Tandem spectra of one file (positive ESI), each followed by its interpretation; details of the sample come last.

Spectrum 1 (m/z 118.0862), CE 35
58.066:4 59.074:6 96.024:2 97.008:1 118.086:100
Ion formula C5H12NO2+; adduct and structure open. Estimated probability 1.00. Eluted at 1161 s.
Peak formulas, by exact mass: 118.086 precursor; 58.066 C3H8N+

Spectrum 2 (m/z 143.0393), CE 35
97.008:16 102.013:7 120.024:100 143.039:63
No confident match or formula. Eluted at 1233 s.

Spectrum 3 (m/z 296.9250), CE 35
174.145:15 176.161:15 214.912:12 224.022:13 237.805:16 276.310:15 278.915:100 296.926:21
Not annotated. Eluted at 1268 s.

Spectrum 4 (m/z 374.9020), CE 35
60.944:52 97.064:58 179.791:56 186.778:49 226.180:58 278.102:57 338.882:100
Unassigned. Eluted at 1307 s.

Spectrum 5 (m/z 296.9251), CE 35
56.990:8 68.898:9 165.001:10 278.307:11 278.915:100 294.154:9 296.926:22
Unassigned. Eluted at 1320 s.

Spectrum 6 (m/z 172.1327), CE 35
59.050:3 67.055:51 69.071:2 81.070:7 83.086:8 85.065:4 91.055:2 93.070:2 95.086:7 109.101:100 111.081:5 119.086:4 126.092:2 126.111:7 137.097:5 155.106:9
Ion formula C9H18NO2+; adduct and structure open. Estimated probability 1.00. Eluted at 1383 s.
Peak formulas, by exact mass: 155.106 C9H15O2+; 137.097 C9H13O+; 111.081 C7H11O+; 109.101 C8H13+; 95.086 C7H11+; 83.086 C6H11+; 81.070 C6H9+; 67.055 C5H7+

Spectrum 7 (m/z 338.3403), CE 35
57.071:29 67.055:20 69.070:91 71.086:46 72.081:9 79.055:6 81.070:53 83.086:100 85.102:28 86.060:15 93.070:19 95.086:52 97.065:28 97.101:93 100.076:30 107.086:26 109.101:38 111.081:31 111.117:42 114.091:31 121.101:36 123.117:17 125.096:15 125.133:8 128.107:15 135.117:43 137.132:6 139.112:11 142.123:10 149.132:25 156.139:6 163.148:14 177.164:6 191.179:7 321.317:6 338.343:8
FA 22:1 amide, C22H43NO, [M+H]+ (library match). Class: fatty acid amide. Eluted at 1390 s.
Peak formulas, by exact mass: 338.343 precursor; 321.317 C22H41O+; 177.164 C13H21+; 163.148 C12H19+; 156.139 C9H18NO+; 149.132 C11H17+; 142.123 C8H16NO+; 139.112 C9H15O+; 137.132 C10H17+; 135.117 C10H15+; 128.107 C7H14NO+; 125.133 C9H17+; 125.096 C8H13O+; 123.117 C9H15+; 121.101 C9H13+; 114.091 C6H12NO+; 111.117 C8H15+; 111.081 C7H11O+; 109.101 C8H13+; 107.086 C8H11+; 100.076 C5H10NO+; 97.101 C7H13+; 97.065 C6H9O+; 95.086 C7H11+; 93.070 C7H9+; 86.060 C4H8NO+; 85.102 C6H13+; 83.086 C6H11+; 81.070 C6H9+; 71.086 C5H11+; 69.070 C5H9+; 67.055 C5H7+; 57.071 C4H9+

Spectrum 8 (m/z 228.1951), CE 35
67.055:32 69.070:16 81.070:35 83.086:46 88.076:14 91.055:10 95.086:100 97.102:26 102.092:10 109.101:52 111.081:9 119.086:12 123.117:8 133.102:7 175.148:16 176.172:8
Ion formula C13H26NO2+; adduct and structure open. Estimated probability 1.00. Eluted at 1390 s.
Peak formulas, by exact mass: 175.148 C13H19+; 133.102 C10H13+; 123.117 C9H15+; 119.086 C9H11+; 111.081 C7H11O+; 109.101 C8H13+; 102.092 C5H12NO+; 97.102 C7H13+; 95.086 C7H11+; 91.055 C7H7+; 88.076 C4H10NO+; 83.086 C6H11+; 81.070 C6H9+; 69.070 C5H9+; 67.055 C5H7+

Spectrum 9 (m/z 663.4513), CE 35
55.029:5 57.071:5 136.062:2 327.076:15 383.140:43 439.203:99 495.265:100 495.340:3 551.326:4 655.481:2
No confident match or formula. Eluted at 1397 s.

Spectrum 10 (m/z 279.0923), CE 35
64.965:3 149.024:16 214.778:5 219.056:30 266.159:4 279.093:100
Not annotated. Eluted at 1410 s.

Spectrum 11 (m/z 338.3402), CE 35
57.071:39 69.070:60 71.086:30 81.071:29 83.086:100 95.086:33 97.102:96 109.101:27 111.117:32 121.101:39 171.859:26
Level 3: C22H43NO | [M+H]+ | FA 22:1 amide or isomer. Compound class: fatty acid amide. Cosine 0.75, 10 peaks. Eluted at 1414 s.
Peak formulas, by exact mass: 121.101 C9H13+; 111.117 C8H15+; 109.101 C8H13+; 97.102 C7H13+; 95.086 C7H11+; 83.086 C6H11+; 81.071 C6H9+; 71.086 C5H11+; 69.070 C5H9+; 57.071 C4H9+

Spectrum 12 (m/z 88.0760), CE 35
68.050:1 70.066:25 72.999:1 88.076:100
Ion C4H10NO+, likely [M+H]+ of C4H9NO; structure open. Estimated probability 0.96. Eluted at 1441 s.
Peak formulas, by exact mass: 88.076 precursor; 70.066 C4H8N+

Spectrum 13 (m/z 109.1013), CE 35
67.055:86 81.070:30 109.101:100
Ion formula C8H13+; adduct and structure open. Estimated probability 1.00. Eluted at 1448 s.
Peak formulas, by exact mass: 109.101 precursor; 81.070 C6H9+; 67.055 C5H7+

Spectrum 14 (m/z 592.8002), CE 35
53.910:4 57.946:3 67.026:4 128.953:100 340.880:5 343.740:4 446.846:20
No confident match or formula. Eluted at 1490 s.

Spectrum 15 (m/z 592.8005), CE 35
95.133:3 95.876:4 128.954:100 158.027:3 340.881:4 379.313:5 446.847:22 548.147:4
No confident match or formula. Eluted at 1565 s.

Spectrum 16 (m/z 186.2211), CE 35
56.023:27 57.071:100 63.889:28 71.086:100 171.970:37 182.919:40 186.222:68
Ion formula C12H28N+; adduct and structure open. Class: Organonitrogen compounds. Estimated probability 0.98. Eluted at 1582 s.
Peak formulas, by exact mass: 186.222 precursor; 71.086 C5H11+; 57.071 C4H9+

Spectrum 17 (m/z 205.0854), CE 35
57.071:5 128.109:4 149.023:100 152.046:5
Ion formula C12H13O3+; adduct and structure open. Estimated probability 0.92. Eluted at 1589 s.
Peak formulas, by exact mass: 149.023 C8H5O3+; 57.071 C4H9+
Chance of each structure for C12H14O4 [M+H-H2O]+: 30% Diethyl phthalate, CCOC(=O)c1ccccc1C(=O)OCC; 5% Monobutyl phthalate, CCCCOC(=O)c1ccccc1C(=O)O; 65% other

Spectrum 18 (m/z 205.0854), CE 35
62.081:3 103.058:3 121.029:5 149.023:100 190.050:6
Ion formula C12H13O3+; adduct and structure open. Estimated probability 1.00. Eluted at 1613 s.
Peak formulas, by exact mass: 149.023 C8H5O3+; 121.029 C7H5O2+
Chance of each structure for C12H14O4 [M+H-H2O]+: 24% Diethyl phthalate, CCOC(=O)c1ccccc1C(=O)OCC; 76% other

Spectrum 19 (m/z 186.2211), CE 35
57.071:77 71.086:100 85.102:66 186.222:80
Ion formula C12H28N+; adduct and structure open. Class: Organonitrogen compounds. Estimated probability 1.00. Eluted at 1630 s.
Peak formulas, by exact mass: 186.222 precursor; 85.102 C6H13+; 71.086 C5H11+; 57.071 C4H9+

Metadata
Sample origin: Mus musculus
Instrument: Thermo Q Exactive Orbitrap
This injection: method: HILIC, polarity switching, 13C-glucose tracing; material: placenta; genotype: Akita (diabetic dam); chromatography: HILIC; SeQuant ZIC-HILIC (150 x 2.1mm,5um)
Study: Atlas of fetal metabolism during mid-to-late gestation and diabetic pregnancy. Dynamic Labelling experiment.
